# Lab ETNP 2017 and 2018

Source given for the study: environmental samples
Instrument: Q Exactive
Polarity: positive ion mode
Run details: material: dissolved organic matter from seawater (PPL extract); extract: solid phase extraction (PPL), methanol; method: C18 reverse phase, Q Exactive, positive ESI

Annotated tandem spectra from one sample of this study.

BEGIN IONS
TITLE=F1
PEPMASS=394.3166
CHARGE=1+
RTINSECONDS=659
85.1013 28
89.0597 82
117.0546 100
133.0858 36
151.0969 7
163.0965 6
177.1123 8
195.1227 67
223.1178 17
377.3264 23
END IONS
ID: Likely formula C20H40O6 ([M+NH4]+, ion C20H44NO6+). Likely class: Carboxylic acids and derivatives. (p = 0.98).
Chance of each structure for C20H40O6 [M+NH4]+: CCCCCCCCCCCOCCOCCOCCOCC(=O)OC (in silico) 12%; something else 88%
Assigned peaks: m/z 223.1178 C9H19O6+; m/z 195.1227 C8H19O5+; m/z 177.1123 C8H17O4+; m/z 163.0965 C7H15O4+; m/z 151.0969 C6H15O4+; m/z 133.0858 C6H13O3+; m/z 117.0546 C5H9O3+; m/z 89.0597 C4H9O2+; m/z 85.1013 C6H13+

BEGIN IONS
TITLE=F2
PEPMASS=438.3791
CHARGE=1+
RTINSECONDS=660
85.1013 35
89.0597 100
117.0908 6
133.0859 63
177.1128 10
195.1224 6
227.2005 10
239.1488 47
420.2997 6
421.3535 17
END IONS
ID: Likely formula C23H48O6 ([M+NH4]+, ion C23H52NO6+). (p = 0.96).
Chance of each structure for C23H48O6 [M+NH4]+: 2-[2-[2-[2-(2-tridecoxyethoxy)ethoxy]ethoxy]ethoxy]ethanol, CCCCCCCCCCCCCOCCOCCOCCOCCOCCO 30%; something else 70%
Assigned peaks: m/z 421.3535 C23H49O6+; m/z 239.1488 C10H23O6+; m/z 227.2005 C14H27O2+; m/z 195.1224 C8H19O5+; m/z 117.0908 C6H13O2+; m/z 85.1013 C6H13+

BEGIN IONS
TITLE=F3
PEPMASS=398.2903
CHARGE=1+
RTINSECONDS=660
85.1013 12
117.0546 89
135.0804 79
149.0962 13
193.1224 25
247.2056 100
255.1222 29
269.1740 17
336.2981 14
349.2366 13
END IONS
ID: Likely formula C22H36O5 ([M+NH4]+, ion C22H40NO5+). (p = 0.99).
Assigned peaks: m/z 349.2366 C21H33O4+; m/z 269.1740 C15H25O4+; m/z 255.1222 C13H19O5+; m/z 247.2056 C17H27O+; m/z 193.1224 C12H17O2+; m/z 149.0962 C10H13O+; m/z 135.0804 C9H11O+; m/z 117.0546 C5H9O3+; m/z 85.1013 C6H13+

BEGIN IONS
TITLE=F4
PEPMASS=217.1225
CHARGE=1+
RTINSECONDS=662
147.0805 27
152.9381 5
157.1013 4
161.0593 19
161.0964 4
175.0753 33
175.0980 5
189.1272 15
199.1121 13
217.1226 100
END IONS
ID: Composition C14H17O2+; not identified further. (p = 1.00).
Assigned peaks: m/z 217.1226 C14H17O2+ (precursor); m/z 199.1121 C14H15O+; m/z 189.1272 C13H17O+; m/z 175.0753 C11H11O2+; m/z 161.0964 C11H13O+; m/z 161.0593 C10H9O2+; m/z 157.1013 C12H13+; m/z 147.0805 C10H11O+

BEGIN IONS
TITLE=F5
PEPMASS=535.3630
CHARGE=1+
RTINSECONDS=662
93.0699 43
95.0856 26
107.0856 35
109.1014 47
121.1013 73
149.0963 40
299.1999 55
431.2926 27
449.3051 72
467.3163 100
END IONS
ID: Likely formula C31H50O7 ([M+H]+, ion C31H51O7+). (p = 0.94).
Assigned peaks: m/z 467.3163 C30H43O4+; m/z 449.3051 C30H41O3+; m/z 299.1999 C20H27O2+; m/z 149.0963 C10H13O+; m/z 121.1013 C9H13+; m/z 109.1014 C8H13+; m/z 107.0856 C8H11+; m/z 95.0856 C7H11+; m/z 93.0699 C7H9+

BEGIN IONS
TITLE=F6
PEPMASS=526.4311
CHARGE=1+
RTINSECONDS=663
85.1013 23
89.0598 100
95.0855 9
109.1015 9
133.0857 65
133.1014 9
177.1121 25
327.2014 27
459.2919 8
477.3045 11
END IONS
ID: Likely formula C27H56O8 ([M+NH4]+, ion C27H60NO8+). (p = 0.92).
Chance of each structure for C27H56O8 [M+NH4]+: CCCCCCCCCCCCCOCCOCCOCCOCCOCCOCCOCCO 19%; CCCCCCCCCCCC(C)OCCOCCOCCOCCOCCOCCOCCO (in silico) 10%; something else 71%
Assigned peaks: m/z 327.2014 C14H31O8+; m/z 133.1014 C10H13+; m/z 109.1015 C8H13+; m/z 95.0855 C7H11+; m/z 85.1013 C6H13+

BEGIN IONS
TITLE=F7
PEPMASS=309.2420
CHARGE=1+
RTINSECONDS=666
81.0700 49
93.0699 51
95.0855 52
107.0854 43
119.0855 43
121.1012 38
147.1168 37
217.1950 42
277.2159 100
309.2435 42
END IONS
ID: Composition C19H33O3+; not identified further. (p = 0.94).
Assigned peaks: m/z 309.2435 C19H33O3+ (precursor); m/z 277.2159 C18H29O2+; m/z 217.1950 C16H25+; m/z 147.1168 C11H15+; m/z 121.1012 C9H13+; m/z 119.0855 C9H11+; m/z 107.0854 C8H11+; m/z 95.0855 C7H11+; m/z 93.0699 C7H9+; m/z 81.0700 C6H9+

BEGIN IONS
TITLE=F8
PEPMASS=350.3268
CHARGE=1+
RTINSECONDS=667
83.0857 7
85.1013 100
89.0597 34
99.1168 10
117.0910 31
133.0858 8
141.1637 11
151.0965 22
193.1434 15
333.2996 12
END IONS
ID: Composition C19H44NO4+; not identified further. (p = 0.91).
Chance of each structure for C19H40O4 [M+NH4]+: 1-[1-(1-decoxypropan-2-yloxy)propan-2-yloxy]propan-2-ol, CCCCCCCCCCOCC(C)OCC(C)OCC(C)O 10%; something else 90%
Assigned peaks: m/z 333.2996 C19H41O4+; m/z 193.1434 C9H21O4+; m/z 151.0965 C6H15O4+; m/z 141.1637 C10H21+; m/z 117.0910 C6H13O2+; m/z 99.1168 C7H15+; m/z 85.1013 C6H13+; m/z 83.0857 C6H11+

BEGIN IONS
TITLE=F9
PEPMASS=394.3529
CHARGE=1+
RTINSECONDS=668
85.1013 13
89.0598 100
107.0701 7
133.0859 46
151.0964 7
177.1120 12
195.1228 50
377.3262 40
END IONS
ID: Likely formula C21H44O5 ([M+NH4]+, ion C21H48NO5+). (p = 0.95).
Chance of each structure for C21H44O5 [M+NH4]+: 2-[2-[2-(2-tridecoxyethoxy)ethoxy]ethoxy]ethanol, CCCCCCCCCCCCCOCCOCCOCCOCCO 13%; 2-[2-[2-(2-tridecan-7-yloxyethoxy)ethoxy]ethoxy]ethanol, CCCCCCC(CCCCCC)OCCOCCOCCOCCO 6%; CCCCCCCCCCCC(C)OCCOCCOCCOCCO (in silico) 4%; something else 77%
Assigned peaks: m/z 377.3262 C21H45O5+; m/z 195.1228 C8H19O5+; m/z 151.0964 C6H15O4+; m/z 107.0701 C4H11O3+; m/z 85.1013 C6H13+

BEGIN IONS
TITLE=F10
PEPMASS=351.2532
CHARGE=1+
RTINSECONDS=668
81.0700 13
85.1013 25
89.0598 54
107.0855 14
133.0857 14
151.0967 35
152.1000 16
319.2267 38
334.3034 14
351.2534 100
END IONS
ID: Likely formula C21H34O4 ([M+H]+, ion C21H35O4+). (p = 0.93).
Assigned peaks: m/z 351.2534 C21H35O4+ (precursor); m/z 319.2267 C20H31O3+; m/z 151.0967 C6H15O4+; m/z 107.0855 C8H11+; m/z 85.1013 C6H13+; m/z 81.0700 C6H9+

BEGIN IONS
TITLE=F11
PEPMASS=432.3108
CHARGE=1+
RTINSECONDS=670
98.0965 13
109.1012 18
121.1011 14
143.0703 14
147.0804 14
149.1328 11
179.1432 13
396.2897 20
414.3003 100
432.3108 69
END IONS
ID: Composition C26H42NO4+; not identified further. (p = 1.00).
Assigned peaks: m/z 432.3108 C26H42NO4+ (precursor); m/z 414.3003 C26H40NO3+; m/z 396.2897 C26H38NO2+; m/z 179.1432 C12H19O+; m/z 149.1328 C11H17+; m/z 147.0804 C10H11O+; m/z 143.0703 C7H11O3+; m/z 121.1011 C9H13+; m/z 109.1012 C8H13+; m/z 98.0965 C6H12N+

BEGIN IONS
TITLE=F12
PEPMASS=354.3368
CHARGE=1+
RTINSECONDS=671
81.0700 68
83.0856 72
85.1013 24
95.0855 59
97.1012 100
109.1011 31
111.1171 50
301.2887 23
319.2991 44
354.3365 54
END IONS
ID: Composition C22H44NO2+; not identified further. (p = 0.96).
Assigned peaks: m/z 354.3365 C22H44NO2+ (precursor); m/z 319.2991 C22H39O+; m/z 301.2887 C22H37+; m/z 111.1171 C8H15+; m/z 109.1011 C8H13+; m/z 97.1012 C7H13+; m/z 95.0855 C7H11+; m/z 85.1013 C6H13+; m/z 83.0856 C6H11+; m/z 81.0700 C6H9+

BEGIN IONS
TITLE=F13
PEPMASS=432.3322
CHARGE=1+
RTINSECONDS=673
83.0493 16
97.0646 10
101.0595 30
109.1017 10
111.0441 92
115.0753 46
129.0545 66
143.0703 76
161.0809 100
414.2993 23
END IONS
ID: Likely formula C23H42O6 ([M+NH4]+, ion C23H46NO6+). (p = 0.99).
Assigned peaks: m/z 161.0809 C7H13O4+; m/z 143.0703 C7H11O3+; m/z 129.0545 C6H9O3+; m/z 115.0753 C6H11O2+; m/z 111.0441 C6H7O2+; m/z 109.1017 C8H13+; m/z 101.0595 C5H9O2+; m/z 97.0646 C6H9O+; m/z 83.0493 C5H7O+

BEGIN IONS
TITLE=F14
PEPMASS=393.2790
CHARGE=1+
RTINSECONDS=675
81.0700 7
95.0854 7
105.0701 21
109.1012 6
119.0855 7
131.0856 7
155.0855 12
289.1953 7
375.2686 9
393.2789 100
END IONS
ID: Composition C27H37O2+; not identified further. (p = 1.00).
Assigned peaks: m/z 393.2789 C27H37O2+ (precursor); m/z 375.2686 C27H35O+; m/z 289.1953 C22H25+; m/z 155.0855 C12H11+; m/z 131.0856 C10H11+; m/z 119.0855 C9H11+; m/z 109.1012 C8H13+; m/z 105.0701 C8H9+; m/z 95.0854 C7H11+; m/z 81.0700 C6H9+

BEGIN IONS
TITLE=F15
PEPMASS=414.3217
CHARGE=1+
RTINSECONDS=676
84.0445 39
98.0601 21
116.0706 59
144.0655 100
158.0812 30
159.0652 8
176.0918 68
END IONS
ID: Likely formula C23H43NO5 ([M+H]+, ion C23H44NO5+). (p = 0.99).
Chance of each structure for C23H43NO5 [M+H]+: dimethyl 2-(hexadecanoylamino)pentanedioate, CCCCCCCCCCCCCCCC(=O)NC(CCC(=O)OC)C(=O)OC 30%; something else 70%
Assigned peaks: m/z 176.0918 C7H14NO4+; m/z 159.0652 C7H11O4+; m/z 158.0812 C7H12NO3+; m/z 144.0655 C6H10NO3+; m/z 116.0706 C5H10NO2+; m/z 98.0601 C5H8NO+; m/z 84.0445 C4H6NO+

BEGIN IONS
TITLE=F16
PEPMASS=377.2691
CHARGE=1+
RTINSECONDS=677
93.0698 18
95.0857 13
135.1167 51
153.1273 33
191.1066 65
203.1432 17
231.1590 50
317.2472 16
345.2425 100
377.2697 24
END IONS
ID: Composition C23H37O4+; not identified further. (p = 0.99).
Assigned peaks: m/z 377.2697 C23H37O4+ (precursor); m/z 345.2425 C22H33O3+; m/z 317.2472 C21H33O2+; m/z 231.1590 C12H23O4+; m/z 203.1432 C14H19O+; m/z 191.1066 C12H15O2+; m/z 153.1273 C10H17O+; m/z 135.1167 C10H15+; m/z 95.0857 C7H11+; m/z 93.0698 C7H9+

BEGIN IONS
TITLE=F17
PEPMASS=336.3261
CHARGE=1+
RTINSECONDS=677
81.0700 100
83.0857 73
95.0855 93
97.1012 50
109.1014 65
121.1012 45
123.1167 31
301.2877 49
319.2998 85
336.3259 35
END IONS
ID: Composition C22H42NO+; not identified further. (p = 0.99).
Assigned peaks: m/z 336.3259 C22H42NO+ (precursor); m/z 319.2998 C22H39O+; m/z 123.1167 C9H15+; m/z 121.1012 C9H13+; m/z 109.1014 C8H13+; m/z 97.1012 C7H13+; m/z 95.0855 C7H11+; m/z 83.0857 C6H11+; m/z 81.0700 C6H9+

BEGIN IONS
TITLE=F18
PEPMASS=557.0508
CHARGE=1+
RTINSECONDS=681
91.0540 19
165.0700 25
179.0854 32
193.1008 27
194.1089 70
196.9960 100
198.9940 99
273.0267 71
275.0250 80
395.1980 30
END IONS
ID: Not annotated.

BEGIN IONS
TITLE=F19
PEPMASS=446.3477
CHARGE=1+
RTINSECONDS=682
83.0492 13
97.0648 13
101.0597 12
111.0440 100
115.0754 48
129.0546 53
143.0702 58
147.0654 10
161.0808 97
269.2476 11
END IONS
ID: Likely formula C24H44O6 ([M+NH4]+, ion C24H48NO6+). (p = 0.99).
Assigned peaks: m/z 269.2476 C17H33O2+; m/z 161.0808 C7H13O4+; m/z 147.0654 C6H11O4+; m/z 143.0702 C7H11O3+; m/z 129.0546 C6H9O3+; m/z 115.0754 C6H11O2+; m/z 111.0440 C6H7O2+; m/z 101.0597 C5H9O2+; m/z 97.0648 C6H9O+; m/z 83.0492 C5H7O+

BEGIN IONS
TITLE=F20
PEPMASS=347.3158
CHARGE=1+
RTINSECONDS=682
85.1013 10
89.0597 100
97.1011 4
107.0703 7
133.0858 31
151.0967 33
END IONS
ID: Composition C20H43O4+; not identified further. (p = 1.00).
Assigned peaks: m/z 151.0967 C6H15O4+; m/z 107.0703 C4H11O3+; m/z 97.1011 C7H13+; m/z 85.1013 C6H13+
